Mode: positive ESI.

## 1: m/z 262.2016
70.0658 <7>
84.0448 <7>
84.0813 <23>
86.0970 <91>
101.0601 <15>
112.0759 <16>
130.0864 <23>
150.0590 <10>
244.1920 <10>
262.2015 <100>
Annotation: Ion formula probably C13H28NO4+. Retention 2.5 min.

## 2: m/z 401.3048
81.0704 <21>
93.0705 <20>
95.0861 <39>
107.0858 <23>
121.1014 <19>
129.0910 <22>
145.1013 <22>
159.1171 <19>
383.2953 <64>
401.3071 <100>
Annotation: Fragment formulas: 383.2953 C26H39O2+, 95.0861 C7H11+. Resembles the [M+H-H2O]+ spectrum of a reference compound (CCOC(=O)CCC(C)C1CCC2C3CCC4CC(O)CCC4(C)C3CC(O)C12C, m/z 403.3207); the precursor differs by -H2. (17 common, 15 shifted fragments) That gives C26H41O3+. The scaffold is a hypothesis. Retention 4.3 min.

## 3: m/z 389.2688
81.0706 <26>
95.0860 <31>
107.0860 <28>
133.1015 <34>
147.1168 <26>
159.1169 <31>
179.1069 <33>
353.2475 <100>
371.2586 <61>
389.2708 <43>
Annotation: Main product ions: 371.2586 C24H35O3+, 353.2475 C24H33O2+, 179.1069 C11H15O2+, 133.1015 C10H13+. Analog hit: 9-acetyl-17-hydroxy-10,14-dimethyl-20-oxahexacyclo[11.9.0.0<2,10>.0<4,9>.0<14, 19>.0<19,21>]docosane | CC(=O)C12CCCCC1CC1C3CC4OC45CC(O)CCC5(C)C3CCC12C | [M+H]+ | delta +1.9793 | +O -CH2. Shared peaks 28, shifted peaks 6. That gives C24H36O4 ([M+H]+). The scaffold is a hypothesis. Retention 3.9 min.

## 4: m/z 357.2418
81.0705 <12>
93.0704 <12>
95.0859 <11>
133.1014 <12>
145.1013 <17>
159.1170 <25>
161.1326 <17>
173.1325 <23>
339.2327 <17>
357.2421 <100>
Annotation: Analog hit: Resibufogenin | CC12CCC(O)CC1CCC1C2CCC2(C)C(c3ccc(=O)oc3)CC3OC312 | [M+H]+ | delta -27.9949 | -CO. (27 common, 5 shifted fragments) Likely C23H32O3, observed as [M+H]+. Treat the relationship as a lead only. Retention 3.7 min.

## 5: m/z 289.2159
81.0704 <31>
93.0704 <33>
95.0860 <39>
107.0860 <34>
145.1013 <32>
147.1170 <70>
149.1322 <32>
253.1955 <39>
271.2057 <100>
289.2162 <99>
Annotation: The precursor loses H2O (water) to 271.2057, H4O2 (two waters) to 253.1955. Formula C19H28O2, ion [M+H]+. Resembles Dehydroepiandrosterone (CC12CCC3C(CC=C4CC(O)CCC43C)C1CCC2=O) but not peak for peak; possibly an isomer. The isomer androstanedione (CC12CCC3C(CCC4CC(=O)CCC43C)C1CCC2=O) fits about as well. Retention 3.6 min.

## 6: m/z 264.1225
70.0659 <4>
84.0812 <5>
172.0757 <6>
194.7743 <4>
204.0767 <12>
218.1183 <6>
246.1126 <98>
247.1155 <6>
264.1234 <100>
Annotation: Main product ions: 246.1126 C14H16NO3+, 218.1183 C13H16NO2+, 172.0757 C11H10NO+, 84.0812 C5H10N+, 70.0659 C4H8N+. The ion is C14H18NO4+. Retention 0.7 min.

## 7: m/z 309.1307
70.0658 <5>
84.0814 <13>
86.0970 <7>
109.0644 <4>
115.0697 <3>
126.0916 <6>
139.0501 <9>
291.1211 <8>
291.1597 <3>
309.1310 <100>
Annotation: Level 4: C12H16N6O4 | [M+H]+. Retention 2.6 min.

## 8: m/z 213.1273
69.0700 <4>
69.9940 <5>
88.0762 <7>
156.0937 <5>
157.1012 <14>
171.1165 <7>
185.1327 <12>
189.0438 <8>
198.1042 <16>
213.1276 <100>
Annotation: Main product ions: 185.1327 C14H17+, 171.1165 C13H15+, 157.1012 C12H13+. The ion is C15H17O+. Retention 5.5 min.

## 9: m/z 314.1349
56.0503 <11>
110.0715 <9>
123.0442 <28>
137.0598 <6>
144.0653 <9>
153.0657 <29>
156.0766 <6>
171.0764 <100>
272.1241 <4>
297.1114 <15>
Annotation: Peaks explained: 171.0764 C7H11N2O3+, 153.0657 C7H9N2O2+, 144.0653 C6H10NO3+, 123.0442 C7H7O2+, 110.0715 C5H8N3+, 56.0503 C3H6N+. Ion C13H20N3O6+; neutral C13H19N3O6, RDBE 6; structure open. Retention 0.7 min.

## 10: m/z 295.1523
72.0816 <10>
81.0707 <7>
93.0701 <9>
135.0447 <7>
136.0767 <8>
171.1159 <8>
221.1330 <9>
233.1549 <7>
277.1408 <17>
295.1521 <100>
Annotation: Unknown. Retention 2.8 min.

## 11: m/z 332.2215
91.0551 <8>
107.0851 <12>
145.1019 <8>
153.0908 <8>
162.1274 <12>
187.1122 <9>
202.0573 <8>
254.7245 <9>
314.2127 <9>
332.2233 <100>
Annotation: Fragment formulas: 314.2127 C20H28NO2+, 162.1274 C11H16N+, 107.0851 C8H11+. The ion is C20H30NO3+. Retention 6.1 min.

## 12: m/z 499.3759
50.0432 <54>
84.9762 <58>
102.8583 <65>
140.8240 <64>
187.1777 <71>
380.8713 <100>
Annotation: Unassigned. Retention 5.9 min.

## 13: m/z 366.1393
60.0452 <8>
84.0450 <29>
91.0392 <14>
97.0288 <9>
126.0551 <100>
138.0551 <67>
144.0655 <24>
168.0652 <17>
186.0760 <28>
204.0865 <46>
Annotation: Fragments: 204.0865 C8H14NO5+, 186.0760 C8H12NO4+, 144.0655 C6H10NO3+, 138.0551 C7H8NO2+, 126.0551 C6H8NO2+, 84.0450 C4H6NO+. [M+H-H2O]+ of C14H25NO11: Gal.beta.1-4GlcNAc, CC(=O)NC1C(O)OC(CO)C(OC2OC(CO)C(O)C(O)C2O)C1O, or an isomer much like it. Retention 0.2 min.
Structure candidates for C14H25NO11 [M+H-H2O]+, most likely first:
- Glycan Lacto-N-biose, CC(=O)NC1C(O)OC(CO)C(O)C1OC1OC(CO)C(O)C(O)C1O, p=0.06
- Gal.beta.1-4GlcNAc, CC(=O)NC1C(O)OC(CO)C(OC2OC(CO)C(O)C(O)C2O)C1O, p=0.04
- none of these, p=0.90

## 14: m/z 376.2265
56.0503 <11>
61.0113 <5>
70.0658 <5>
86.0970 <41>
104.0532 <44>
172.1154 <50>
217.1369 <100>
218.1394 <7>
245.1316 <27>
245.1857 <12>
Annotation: Main product ions: 217.1369 C10H21N2OS+, 172.1154 C9H18NS+. Ion C17H34N3O4S+, likely [M+H]+ of C17H33N3O4S; structure open. Class: Carboxylic acids and derivatives. Retention 3.1 min.

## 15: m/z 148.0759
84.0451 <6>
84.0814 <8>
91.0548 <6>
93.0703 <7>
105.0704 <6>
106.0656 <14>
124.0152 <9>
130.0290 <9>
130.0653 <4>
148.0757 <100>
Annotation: Main product ions: 106.0656 C7H8N+, 93.0703 C7H9+. The ion is C9H10NO+. Retention 3.0 min.
Structure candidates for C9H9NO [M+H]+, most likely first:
- O=C1CCc2ccccc2N1, p=0.13
- 2,3-dihydro-1H-quinolin-4-one, O=C1CCNc2ccccc21, p=0.04
- Indole-3-carbinol, OCc1c[nH]c2ccccc12, p=0.04
- none of these, p=0.79

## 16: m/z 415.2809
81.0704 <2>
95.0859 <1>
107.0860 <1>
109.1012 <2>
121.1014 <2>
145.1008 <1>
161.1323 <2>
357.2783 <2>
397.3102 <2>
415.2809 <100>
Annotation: C24H40O4, [M+Na]+: Deoxycholic acid or an isomer (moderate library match). CC(CCC(=O)O)C1CCC2C3CCC4CC(O)CCC4(C)C3CC(O)C12C. Compound class: Lipids and lipid-like molecules / Steroids and steroid derivatives. Retention 5.1 min.

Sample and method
Sample origin: Rattus norvegicus
Instrument: Q Exactive
Time: time point 2
Method: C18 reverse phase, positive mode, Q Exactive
Extract: methanol-water methanol-water (1:1)
Treatment: prebiotic diet (GOS and polydextrose)
Latitude and longitude as deposited: 42.06 N, 87.67 W
Material: feces
Strain: Sprague Dawley
Dataset: ONR Primary - Stool and Plasma
